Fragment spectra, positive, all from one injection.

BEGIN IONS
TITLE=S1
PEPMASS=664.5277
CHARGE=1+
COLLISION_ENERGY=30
86.0973 7 C5H12N+
125.0004 2
184.0735 100 C5H15NO4P+
END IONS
ether phosphatidylcholine; PC O-28:0; C36H74NO7P; [M+H]+. Only the total of carbons and double bonds is known. RT 158 s.

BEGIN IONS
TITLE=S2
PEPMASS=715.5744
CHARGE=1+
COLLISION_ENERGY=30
59.0613 6 C2H7N2+
86.0971 6 C5H12N+
92.0999 5
92.1059 7
102.9060 3
184.0735 100 C5H15NO4P+
184.2096 3
212.9586 3
213.1850 3
END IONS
SM 35:2;O2, C40H79N2O6P, [M+H]+; sphingomyelin by its class-specific fragments. RT 158 s.

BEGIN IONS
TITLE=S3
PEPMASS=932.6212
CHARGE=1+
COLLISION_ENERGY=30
81.0705 13 C6H9+
92.1013 32
95.0862 19 C7H11+
105.0710 10 C8H9+
107.0863 10 C8H11+
430.3770 12
655.5673 100 C43H75O4+
743.6465 11
747.5516 11
END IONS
PI 40:4, C49H87O13P, [M+NH4]+; phosphatidylinositol by its class-specific fragments. RT 158 s.

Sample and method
Source: Homo sapiens
Instrument: Thermo Q Exactive Orbitrap
Material: melanoma cells
Strain: A375
Extract: methanol
Method: positive ion mode, C18 reversed phase
This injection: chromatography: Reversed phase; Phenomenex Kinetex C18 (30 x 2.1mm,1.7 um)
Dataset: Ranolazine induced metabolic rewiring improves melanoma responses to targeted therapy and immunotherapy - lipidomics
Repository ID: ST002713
